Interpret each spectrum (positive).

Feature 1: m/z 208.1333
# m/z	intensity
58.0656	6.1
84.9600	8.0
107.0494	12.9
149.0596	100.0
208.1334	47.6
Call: Composition C12H18NO2+; not identified further. Estimated probability 1.00. tR 588 s.
Peak formulas, by exact mass: 208.1334 C12H18NO2+ (precursor); 149.0596 C9H9O2+ (loss of C3H9N); 107.0494 C7H7O+; 58.0656 C3H8N+

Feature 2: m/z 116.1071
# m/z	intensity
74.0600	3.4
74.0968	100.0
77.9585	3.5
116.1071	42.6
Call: Composition C6H14NO+; not identified further. Class: Carboxylic acids and derivatives. Estimated probability 1.00. tR 813 s.
Peak formulas, by exact mass: 116.1071 C6H14NO+ (precursor); 74.0968 C4H12N+ (loss of C2H2O)

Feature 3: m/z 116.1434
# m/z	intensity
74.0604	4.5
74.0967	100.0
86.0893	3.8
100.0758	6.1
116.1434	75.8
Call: Ion C7H18N+, likely [M+H]+ of C7H17N; structure open. Class: Organonitrogen compounds. Estimated probability 0.96. tR 781 s.
Peak formulas, by exact mass: 116.1434 C7H18N+ (precursor); 74.0967 C4H12N+ (loss of C3H6)

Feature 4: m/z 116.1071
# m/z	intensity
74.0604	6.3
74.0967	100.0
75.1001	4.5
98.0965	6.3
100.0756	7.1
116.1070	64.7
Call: Composition C6H14NO+; not identified further. Class: Carboxylic acids and derivatives. Estimated probability 1.00. tR 725 s.
Peak formulas, by exact mass: 116.1070 C6H14NO+ (precursor); 100.0756 C5H10NO+ (loss of CH4); 98.0965 C6H12N+ (loss of H2O); 74.0967 C4H12N+ (loss of C2H2O); 74.0604 C3H8NO+ (loss of C3H6)

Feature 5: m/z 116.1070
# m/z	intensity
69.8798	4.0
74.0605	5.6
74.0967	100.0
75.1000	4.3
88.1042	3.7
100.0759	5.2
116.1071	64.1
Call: Composition C6H14NO+; not identified further. Class: Carboxylic acids and derivatives. Estimated probability 1.00. tR 771 s.
Peak formulas, by exact mass: 116.1071 C6H14NO+ (precursor); 100.0759 C5H10NO+ (loss of CH4); 74.0967 C4H12N+ (loss of C2H2O); 74.0605 C3H8NO+ (loss of C3H6)

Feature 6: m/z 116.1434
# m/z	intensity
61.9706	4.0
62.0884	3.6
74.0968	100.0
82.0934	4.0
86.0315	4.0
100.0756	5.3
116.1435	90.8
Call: Ion C7H18N+, likely [M+H]+ of C7H17N; structure open. Class: Organonitrogen compounds. Estimated probability 0.95. tR 811 s.
Peak formulas, by exact mass: 116.1435 C7H18N+ (precursor); 74.0968 C4H12N+ (loss of C3H6)

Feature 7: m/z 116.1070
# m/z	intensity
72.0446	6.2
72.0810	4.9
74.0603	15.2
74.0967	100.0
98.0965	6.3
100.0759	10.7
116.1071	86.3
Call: Composition C6H14NO+; not identified further. Class: Carboxylic acids and derivatives. Estimated probability 1.00. tR 644 s.
Peak formulas, by exact mass: 116.1071 C6H14NO+ (precursor); 100.0759 C5H10NO+ (loss of CH4); 98.0965 C6H12N+ (loss of H2O); 74.0967 C4H12N+ (loss of C2H2O); 74.0603 C3H8NO+ (loss of C3H6); 72.0810 C4H10N+ (loss of C2H4O); 72.0446 C3H6NO+ (loss of C3H8)

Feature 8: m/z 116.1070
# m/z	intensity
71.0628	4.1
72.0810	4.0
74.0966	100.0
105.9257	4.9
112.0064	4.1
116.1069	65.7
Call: Composition C6H14NO+; not identified further. Class: Carboxylic acids and derivatives. Estimated probability 1.00. tR 327 s.
Peak formulas, by exact mass: 116.1069 C6H14NO+ (precursor); 74.0966 C4H12N+ (loss of C2H2O); 72.0810 C4H10N+ (loss of C2H4O)

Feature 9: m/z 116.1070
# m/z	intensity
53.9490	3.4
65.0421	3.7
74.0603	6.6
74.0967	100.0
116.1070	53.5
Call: Composition C6H14NO+; not identified further. Class: Carboxylic acids and derivatives. Estimated probability 1.00. tR 291 s.
Peak formulas, by exact mass: 116.1070 C6H14NO+ (precursor); 74.0967 C4H12N+ (loss of C2H2O); 74.0603 C3H8NO+ (loss of C3H6)

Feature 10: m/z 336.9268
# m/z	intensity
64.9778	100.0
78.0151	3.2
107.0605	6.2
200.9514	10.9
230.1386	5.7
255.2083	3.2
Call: No annotation. tR 348 s.

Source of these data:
Mass spectrometer: Q Exactive
Run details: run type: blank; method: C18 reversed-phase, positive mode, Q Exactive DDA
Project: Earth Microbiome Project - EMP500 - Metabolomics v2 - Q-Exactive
